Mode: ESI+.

{"Id": 1, "ParentMz": 211.1437, "Z": "1+", "Ce": 15, "peaks": {"102.034": [11, "C7H4N+"], "106.896": 7, "109.063": 7, "124.077": 21, "129.067": 11, "136.983": 8, "138.128": [100, "C9H16N+ (C2H3NO2 lost)"], "139.133": 12, "147.820": 7, "152.070": [17, "C8H10NO2+ (C3H9N lost)"], "153.067": [23, "C7H9N2O2+ (C4H10 lost)"], "153.100": 12, "155.078": 12, "166.063": 6, "166.119": 6, "166.123": [6, "C10H16NO+ (CH3NO lost)"], "167.071": 6, "183.146": 8, "194.118": [11, "C11H16NO2+ (NH3 lost)"], "196.077": 7, "198.086": 8, "211.144": [64, "C11H19N2O2+ (precursor)"]}}
Result: Composition C11H19N2O2+; not identified further. Estimated probability 0.96. RT = 2.7 min.
Possible structures for C11H18N2O2 [M+H]+ (probability): 0.21 Cyclo(proline-leucine), CC(C)CC1NC(=O)C2CCCN2C1=O | 0.79 not listed

{"Id": 2, "ParentMz": 293.1380, "Z": "1+", "Ce": 15, "peaks": {"108.057": 10, "123.081": [8, "C8H11O+"], "131.085": [7, "C10H11+"], "136.051": 6, "137.059": [6, "C8H9O2+"], "143.084": [5, "C11H11+"], "145.101": [5, "C11H13+"], "151.077": [11, "C9H11O2+"], "154.062": 36, "156.094": 5, "164.047": 5, "169.086": [9, "C9H13O3+"], "173.097": [7, "C12H13O+"], "175.073": 4, "183.057": 4, "197.081": [100, "C10H13O4+ (C6H8O lost)"], "198.083": 9, "211.012": 5, "215.108": [6, "C14H15O2+ (C2H6O3 lost)"], "227.744": 6, "261.108": 5, "293.141": [6, "C16H21O5+ (precursor)"]}}
Result: Ion formula probably C16H21O5+. Estimated probability 0.63. RT = 4.1 min

{"Id": 3, "ParentMz": 175.0877, "Z": "1+", "Ce": 15, "peaks": {"104.052": 15, "105.056": 12, "115.053": [6, "C9H7+ (CH4N2O lost)"], "118.064": [12, "C8H8N+ (C2H3NO lost)"], "118.067": 5, "128.049": [6, "C9H6N+ (CH5NO lost)"], "129.066": 8, "129.076": 12, "130.064": 78, "130.068": 30, "131.071": 20, "132.045": [100, "C8H6NO+ (C2H5N lost)"], "132.066": 7, "132.969": 9, "140.049": [17, "C10H6N+ (H2O + NH3 lost)"], "145.053": 7, "157.075": [17, "C10H9N2+ (H2O lost)"], "158.076": 9, "160.039": 8, "161.070": [9, "C9H9N2O+ (CH2 lost)"], "162.116": 9}}
Result: Composition C10H11N2O+; not identified further. May be an in-source fragment. Estimated probability 0.94. RT = 1.5 min

{"Id": 4, "ParentMz": 429.2096, "Z": "1+", "Ce": 15, "peaks": {"105.070": [6, "C8H9+"], "107.049": [15, "C7H7O+"], "109.068": 5, "111.078": 8, "120.090": 7, "133.103": [10, "C10H13+"], "141.016": 7, "147.080": [5, "C10H11O+"], "161.096": [8, "C11H13O+"], "161.132": [6, "C12H17+"], "175.107": 7, "175.116": 5, "175.148": [8, "C13H19+"], "177.127": [92, "C12H17O+"], "178.133": 8, "199.146": 7, "217.159": [26, "C15H21O+"], "235.169": [100, "C15H23O2+"], "236.169": 9, "236.176": 9, "253.181": [6, "C15H25O3+"], "288.046": 6}}
Result: Ion C21H33O9+, likely [M+H]+ of C21H32O9; structure open. Estimated probability 0.92. RT = 2.8 min

{"Id": 5, "ParentMz": 247.1080, "Z": "1+", "Ce": 15, "peaks": {"107.049": [100, "C7H7O+"], "108.052": 8, "109.030": [9, "C6H5O2+"], "134.072": 4, "135.044": [21, "C8H7O2+"], "136.062": 12, "137.047": 7, "153.056": [5, "C8H9O3+ (C5H6N2 lost)"], "156.102": 3}}
Result: Composition C13H15N2O3+; not identified further. Estimated probability 0.95. RT = 1.8 min

{"Id": 6, "ParentMz": 251.1270, "Z": "1+", "Ce": 15, "peaks": {"107.086": 4, "121.029": [8, "C7H5O2+"], "135.044": [37, "C8H7O2+"], "136.047": 7, "139.039": [37, "C7H7O3+"], "140.041": 6, "153.055": [50, "C8H9O3+ (C6H10O lost)"], "154.057": 5, "209.118": [100, "C12H17O3+ (C2H2O lost)"], "210.119": 12, "210.126": 4}}
Result: Ion C14H19O4+, likely [M+H]+ of C14H18O4; structure open. Estimated probability 0.78. RT = 7.6 min

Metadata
Mass spectrometer: Waters SYNAPT G2-S
